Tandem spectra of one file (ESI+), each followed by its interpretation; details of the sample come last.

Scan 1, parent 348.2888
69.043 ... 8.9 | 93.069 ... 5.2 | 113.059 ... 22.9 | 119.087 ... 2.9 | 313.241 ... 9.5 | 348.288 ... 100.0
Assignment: Composition C22H38NO2+; not identified further. (p = 0.92). It comes off at 124 s.
Fragment ions: m/z 348.288 C22H38NO2+ (precursor) | m/z 119.087 C9H11+ | m/z 113.059 C6H9O2+ | m/z 93.069 C7H9+

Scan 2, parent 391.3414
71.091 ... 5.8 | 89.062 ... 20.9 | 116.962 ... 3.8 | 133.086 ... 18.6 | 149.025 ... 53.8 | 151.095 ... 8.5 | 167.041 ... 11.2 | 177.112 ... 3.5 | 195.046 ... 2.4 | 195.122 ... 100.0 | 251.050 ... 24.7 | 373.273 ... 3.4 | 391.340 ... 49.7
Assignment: Likely formula C22H46O5 ([M+H]+, ion C22H47O5+). (p = 0.91). It comes off at 162 s.
Fragment ions: m/z 391.340 C22H47O5+ (precursor) | m/z 195.122 C8H19O5+ | m/z 151.095 C6H15O4+
Candidates for C22H46O5 [M+H]+, with the chance of each: 2-[2-[2-(2-tetradecoxyethoxy)ethoxy]ethoxy]ethanol, CCCCCCCCCCCCCCOCCOCCOCCOCCO, p=38% | CCCCCCCCCCCCC(C)OCCOCCOCCOCCO (in silico), p=3% | none of these, p=59%

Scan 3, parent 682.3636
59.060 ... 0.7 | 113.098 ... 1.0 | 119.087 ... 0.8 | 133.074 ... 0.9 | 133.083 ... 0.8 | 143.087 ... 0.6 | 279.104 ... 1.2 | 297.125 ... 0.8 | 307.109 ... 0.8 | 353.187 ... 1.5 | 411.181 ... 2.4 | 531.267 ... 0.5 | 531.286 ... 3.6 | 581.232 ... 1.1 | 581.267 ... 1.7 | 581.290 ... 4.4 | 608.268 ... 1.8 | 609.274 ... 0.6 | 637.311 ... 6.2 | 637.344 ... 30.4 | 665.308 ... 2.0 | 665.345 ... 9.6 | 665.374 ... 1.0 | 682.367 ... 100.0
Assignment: Best formula C39H45F2N7O2 as [M+H]+; not identified further. It comes off at 213 s.
Fragment ions: m/z 682.367 C39H46F2N7O2+ (precursor) | m/z 665.345 C39H43F2N6O2+ (loss of NH3) | m/z 637.344 C38H43F2N6O+ (loss of CH3NO) | m/z 637.311 C37H39F2N6O2+ (loss of C2H7N) | m/z 581.290 C33H36FN7O2+• | m/z 411.181 C25H23N4O2+

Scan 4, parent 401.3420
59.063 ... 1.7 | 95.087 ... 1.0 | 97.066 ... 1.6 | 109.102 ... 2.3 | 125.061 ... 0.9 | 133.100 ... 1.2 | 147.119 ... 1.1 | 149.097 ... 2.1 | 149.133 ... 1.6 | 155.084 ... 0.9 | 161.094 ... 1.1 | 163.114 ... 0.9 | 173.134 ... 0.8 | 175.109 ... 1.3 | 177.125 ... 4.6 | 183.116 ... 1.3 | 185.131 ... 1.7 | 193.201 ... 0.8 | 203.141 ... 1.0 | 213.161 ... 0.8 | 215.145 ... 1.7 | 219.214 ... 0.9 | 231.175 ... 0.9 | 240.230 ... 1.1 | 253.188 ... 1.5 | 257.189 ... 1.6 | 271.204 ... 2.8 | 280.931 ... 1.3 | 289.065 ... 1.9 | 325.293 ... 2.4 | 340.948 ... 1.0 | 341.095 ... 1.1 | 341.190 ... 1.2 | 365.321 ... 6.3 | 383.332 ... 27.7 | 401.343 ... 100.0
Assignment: Likely formula C27H44O2 ([M+H]+, ion C27H45O2+). (p = 0.90). It comes off at 232 s.
Fragment ions: m/z 401.343 C27H45O2+ (precursor) | m/z 383.332 C27H43O+ (loss of H2O) | m/z 365.321 C27H41+ (loss of 2 H2O) | m/z 271.204 C19H27O+ | m/z 257.189 C18H25O+ | m/z 185.131 C14H17+ | m/z 183.116 C14H15+ | m/z 149.133 C11H17+ | m/z 149.097 C10H13O+ | m/z 109.102 C8H13+ | m/z 97.066 C6H9O+
Candidates for C27H44O2 [M+H]+, with the chance of each: alfacalcidol, C=C1C(=CC=C2CCCC3(C)C2CCC3C(C)CCCC(C)C)CC(O)CC1O, p=27% | Cholesta-5,7-diene-1,3-diol, CC(C)CCCC(C)C1CCC2C3=CC=C4CC(O)CC(O)C4(C)C3CCC21C, p=6% | cholesta-5,7-dien-3beta,25-diol, CC(CCCC(C)(C)O)C1CCC2C3=CC=C4CC(O)CCC4(C)C3CCC21C, p=3% | none of these, p=64%

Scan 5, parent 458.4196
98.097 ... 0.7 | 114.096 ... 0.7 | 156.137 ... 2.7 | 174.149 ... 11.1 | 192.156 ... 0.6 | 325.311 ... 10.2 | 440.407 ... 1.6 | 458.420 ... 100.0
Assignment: Likely formula C27H55NO4 ([M+H]+, ion C27H56NO4+). Class: Fatty Acyls. (p = 0.94). It comes off at 306 s.
Fragment ions: m/z 458.420 C27H56NO4+ (precursor) | m/z 440.407 C27H54NO3+ (loss of H2O) | m/z 325.311 C21H41O2+ | m/z 174.149 C9H20NO2+ | m/z 156.137 C9H18NO+ | m/z 98.097 C6H12N+
Candidates for C27H55NO4 [M+H]+, with the chance of each: CCCCCCCCCCCCCCCCCC(=O)OC(C)CN(CC(C)O)CC(C)O (in silico), p=10% | none of these, p=90%

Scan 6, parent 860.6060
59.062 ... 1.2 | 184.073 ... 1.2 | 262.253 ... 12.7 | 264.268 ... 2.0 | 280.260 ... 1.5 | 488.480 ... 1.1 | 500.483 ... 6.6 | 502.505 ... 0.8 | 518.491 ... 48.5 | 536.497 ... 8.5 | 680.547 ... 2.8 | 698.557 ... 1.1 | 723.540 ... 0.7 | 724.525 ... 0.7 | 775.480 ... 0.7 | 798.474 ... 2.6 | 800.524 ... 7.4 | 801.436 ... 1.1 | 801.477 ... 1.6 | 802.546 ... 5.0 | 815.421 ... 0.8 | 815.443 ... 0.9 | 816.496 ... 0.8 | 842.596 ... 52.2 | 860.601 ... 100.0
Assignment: C46H85NO13, [M+H]+: Hex2Cer 18:2;O2/16:0 or an isomer (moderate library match). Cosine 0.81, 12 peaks. It comes off at 327 s.
Fragment ions: m/z 860.601 C46H86NO13+ (precursor) | m/z 842.596 C46H84NO12+ (loss of H2O) | m/z 680.547 C40H74NO7+ | m/z 518.491 C34H64NO2+ | m/z 500.483 C34H62NO+ | m/z 488.480 C33H62NO+ | m/z 264.268 C18H34N+ | m/z 262.253 C18H32N+

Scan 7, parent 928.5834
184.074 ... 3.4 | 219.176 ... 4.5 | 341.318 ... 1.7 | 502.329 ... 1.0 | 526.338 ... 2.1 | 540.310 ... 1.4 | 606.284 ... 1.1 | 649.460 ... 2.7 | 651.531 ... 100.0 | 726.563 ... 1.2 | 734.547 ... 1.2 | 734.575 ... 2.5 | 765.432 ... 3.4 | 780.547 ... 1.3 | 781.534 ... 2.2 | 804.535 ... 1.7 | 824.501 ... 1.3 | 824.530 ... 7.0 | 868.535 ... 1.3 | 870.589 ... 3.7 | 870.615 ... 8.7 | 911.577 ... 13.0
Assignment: Level 3: PI 40:6 | C49H83O13P | [M+NH4]+. It comes off at 353 s.
Fragment ions: m/z 219.176 C15H23O+

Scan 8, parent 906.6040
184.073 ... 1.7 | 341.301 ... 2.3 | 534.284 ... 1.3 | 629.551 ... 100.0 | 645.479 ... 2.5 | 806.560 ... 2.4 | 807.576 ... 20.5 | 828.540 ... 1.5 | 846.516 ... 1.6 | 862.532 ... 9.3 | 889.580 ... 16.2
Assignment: Fragments are those of a phosphatidylinositol. Mass fits PI 38:3, C47H85O13P, as [M+NH4]+. It comes off at 370 s.
Fragment ions: m/z 889.580 C47H86O13P+ (loss of NH3) | m/z 807.576 C43H84O11P+ (loss of C4H5NO2) | m/z 629.551 C41H73O4+

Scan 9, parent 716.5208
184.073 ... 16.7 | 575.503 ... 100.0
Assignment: Composition C39H75NO8P+; not identified further. Class: Glycerophospholipids. (p = 0.99). It comes off at 391 s.
Fragment ions: m/z 575.503 C37H67O4+ | m/z 184.073 C5H15NO4P+

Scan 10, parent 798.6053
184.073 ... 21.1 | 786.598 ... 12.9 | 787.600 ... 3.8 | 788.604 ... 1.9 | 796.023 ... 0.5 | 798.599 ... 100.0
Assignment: Likely formula C45H84NO8P ([M+H]+, ion C45H85NO8P+). Class: Glycerophospholipids. (p = 0.97). It comes off at 417 s.
Fragment ions: m/z 798.599 C45H85NO8P+ (precursor) | m/z 184.073 C5H15NO4P+

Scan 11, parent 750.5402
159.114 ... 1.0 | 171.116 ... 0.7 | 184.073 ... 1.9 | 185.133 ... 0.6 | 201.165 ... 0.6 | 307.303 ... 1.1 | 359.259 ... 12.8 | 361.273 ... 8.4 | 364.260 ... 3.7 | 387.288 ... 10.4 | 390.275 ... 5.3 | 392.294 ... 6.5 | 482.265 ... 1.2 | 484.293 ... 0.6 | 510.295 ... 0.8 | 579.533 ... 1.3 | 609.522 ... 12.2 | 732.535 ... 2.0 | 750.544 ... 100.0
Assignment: Composition C43H77NO7P+; not identified further. (p = 1.00). It comes off at 424 s.
Fragment ions: m/z 750.544 C43H77NO7P+ (precursor) | m/z 732.535 C43H75NO6P+ (loss of H2O) | m/z 579.533 C37H71O4+ | m/z 510.295 C27H45NO6P+ | m/z 482.265 C25H41NO6P+ | m/z 390.275 C20H41NO4P+ | m/z 387.288 C25H39O3+ | m/z 364.260 C18H39NO4P+ | m/z 361.273 C23H37O3+ | m/z 359.259 C23H35O3+ | m/z 201.165 C15H21+ | m/z 185.133 C14H17+ | m/z 184.073 C5H15NO4P+ | m/z 171.116 C13H15+

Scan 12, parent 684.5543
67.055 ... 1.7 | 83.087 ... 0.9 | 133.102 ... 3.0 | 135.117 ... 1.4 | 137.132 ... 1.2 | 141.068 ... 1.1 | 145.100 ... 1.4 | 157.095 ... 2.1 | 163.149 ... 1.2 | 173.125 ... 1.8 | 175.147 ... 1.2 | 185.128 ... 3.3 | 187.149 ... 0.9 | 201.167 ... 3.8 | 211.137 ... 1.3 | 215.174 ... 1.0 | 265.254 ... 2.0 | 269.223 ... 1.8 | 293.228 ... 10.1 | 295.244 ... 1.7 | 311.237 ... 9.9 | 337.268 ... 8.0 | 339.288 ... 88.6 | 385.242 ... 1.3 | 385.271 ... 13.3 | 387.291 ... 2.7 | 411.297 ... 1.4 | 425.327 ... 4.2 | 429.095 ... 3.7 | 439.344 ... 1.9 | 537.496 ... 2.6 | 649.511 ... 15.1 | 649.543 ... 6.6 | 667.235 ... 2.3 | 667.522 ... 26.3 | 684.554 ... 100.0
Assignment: Composition C43H74NO5+; not identified further. (p = 1.00). It comes off at 455 s.
Fragment ions: m/z 684.554 C43H74NO5+ (precursor) | m/z 425.327 C25H45O5+ | m/z 385.271 C25H37O3+ | m/z 339.288 C21H39O3+ | m/z 311.237 C22H31O+ | m/z 293.228 C22H29+

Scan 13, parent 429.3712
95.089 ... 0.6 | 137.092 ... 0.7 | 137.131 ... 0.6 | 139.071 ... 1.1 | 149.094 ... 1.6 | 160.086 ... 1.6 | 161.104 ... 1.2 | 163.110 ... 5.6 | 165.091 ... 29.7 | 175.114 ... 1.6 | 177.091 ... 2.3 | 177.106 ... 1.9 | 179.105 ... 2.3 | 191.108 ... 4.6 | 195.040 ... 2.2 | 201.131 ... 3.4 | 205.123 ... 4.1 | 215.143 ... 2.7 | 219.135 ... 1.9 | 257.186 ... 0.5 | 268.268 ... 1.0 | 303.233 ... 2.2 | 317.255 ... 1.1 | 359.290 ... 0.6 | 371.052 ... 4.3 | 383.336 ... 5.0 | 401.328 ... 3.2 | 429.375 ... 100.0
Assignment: Composition C29H49O2+; not identified further. (p = 0.97). It comes off at 465 s.
Fragment ions: m/z 429.375 C29H49O2+ (precursor) | m/z 303.233 C20H31O2+ | m/z 215.143 C15H19O+ | m/z 205.123 C13H17O2+ | m/z 177.091 C11H13O2+ | m/z 165.091 C10H13O2+

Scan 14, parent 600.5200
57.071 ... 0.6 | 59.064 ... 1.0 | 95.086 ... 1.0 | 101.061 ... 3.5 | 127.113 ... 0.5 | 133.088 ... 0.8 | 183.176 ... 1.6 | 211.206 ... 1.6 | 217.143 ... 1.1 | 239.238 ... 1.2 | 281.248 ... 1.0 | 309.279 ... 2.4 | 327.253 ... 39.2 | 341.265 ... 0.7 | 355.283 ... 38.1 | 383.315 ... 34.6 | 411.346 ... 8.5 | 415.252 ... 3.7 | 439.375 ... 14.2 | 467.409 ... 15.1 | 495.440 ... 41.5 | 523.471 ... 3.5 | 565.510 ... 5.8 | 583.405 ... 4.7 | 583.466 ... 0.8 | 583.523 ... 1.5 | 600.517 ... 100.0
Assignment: Lipid: TG 32:0 (C35H66O6, [M+NH4]+). It comes off at 474 s.
Fragment ions: m/z 600.517 C35H70NO6+ (precursor) | m/z 523.471 C33H63O4+ (loss of C2H7NO2) | m/z 495.440 C31H59O4+ | m/z 467.409 C29H55O4+ | m/z 439.375 C27H51O4+ | m/z 411.346 C25H47O4+ | m/z 383.315 C23H43O4+ | m/z 355.283 C21H39O4+ | m/z 327.253 C19H35O4+ | m/z 309.279 C20H37O2+

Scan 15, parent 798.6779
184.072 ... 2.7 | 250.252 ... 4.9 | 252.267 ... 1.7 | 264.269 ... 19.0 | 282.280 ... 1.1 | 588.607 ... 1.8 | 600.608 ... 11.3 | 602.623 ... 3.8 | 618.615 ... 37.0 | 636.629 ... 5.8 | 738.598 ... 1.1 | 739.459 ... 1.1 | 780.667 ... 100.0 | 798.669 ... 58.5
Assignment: C47H92NO8+ fits the precursor and fragments; [M+H]+ of C47H91NO8. Structure not assigned. It comes off at 494 s.
Fragment ions: m/z 780.667 C47H90NO7+ (loss of H2O) | m/z 636.629 C41H82NO3+ | m/z 618.615 C41H80NO2+ | m/z 600.608 C41H78NO+ | m/z 264.269 C18H34N+ | m/z 250.252 C17H32N+

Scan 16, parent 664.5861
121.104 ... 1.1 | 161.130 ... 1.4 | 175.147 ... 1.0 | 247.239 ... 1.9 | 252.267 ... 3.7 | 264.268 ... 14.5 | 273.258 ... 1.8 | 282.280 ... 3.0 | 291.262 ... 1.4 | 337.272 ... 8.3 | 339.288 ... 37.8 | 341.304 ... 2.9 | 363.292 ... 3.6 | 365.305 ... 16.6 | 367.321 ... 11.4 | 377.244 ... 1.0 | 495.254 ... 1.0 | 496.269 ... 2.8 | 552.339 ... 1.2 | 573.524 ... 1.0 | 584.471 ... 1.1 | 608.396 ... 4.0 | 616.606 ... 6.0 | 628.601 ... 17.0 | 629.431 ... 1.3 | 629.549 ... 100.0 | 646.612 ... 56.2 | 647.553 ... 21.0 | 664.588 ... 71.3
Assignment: Composition C41H78NO5+; not identified further. (p = 1.00). It comes off at 498 s.
Fragment ions: m/z 664.588 C41H78NO5+ (precursor) | m/z 629.549 C41H73O4+ (loss of H2O + NH3) | m/z 367.321 C23H43O3+ | m/z 365.305 C23H41O3+ | m/z 339.288 C21H39O3+ | m/z 337.272 C21H37O3+ | m/z 264.268 C18H34N+

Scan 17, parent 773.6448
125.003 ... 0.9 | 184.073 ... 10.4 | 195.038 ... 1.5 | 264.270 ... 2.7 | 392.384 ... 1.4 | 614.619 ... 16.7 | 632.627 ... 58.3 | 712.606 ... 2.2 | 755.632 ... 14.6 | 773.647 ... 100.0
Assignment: Composition C44H90N2O6P+; not identified further. Class: Organic phosphoric acids and derivatives. (p = 1.00). It comes off at 504 s.
Fragment ions: m/z 773.647 C44H90N2O6P+ (precursor) | m/z 614.619 C42H80NO+ | m/z 264.270 C18H34N+ | m/z 184.073 C5H15NO4P+

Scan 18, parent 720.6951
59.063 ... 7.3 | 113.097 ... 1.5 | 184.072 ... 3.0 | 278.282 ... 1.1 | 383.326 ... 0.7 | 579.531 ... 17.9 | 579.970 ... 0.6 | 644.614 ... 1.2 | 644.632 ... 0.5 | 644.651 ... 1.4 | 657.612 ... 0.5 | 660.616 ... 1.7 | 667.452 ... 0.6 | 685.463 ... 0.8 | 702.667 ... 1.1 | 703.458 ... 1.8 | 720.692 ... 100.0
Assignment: Unknown. It comes off at 523 s.

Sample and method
Source: Homo sapiens
Time: baseline
Clinical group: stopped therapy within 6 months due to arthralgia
Method: positive mode
Treatment: before aromatase inhibitor therapy
Material: serum
Dataset: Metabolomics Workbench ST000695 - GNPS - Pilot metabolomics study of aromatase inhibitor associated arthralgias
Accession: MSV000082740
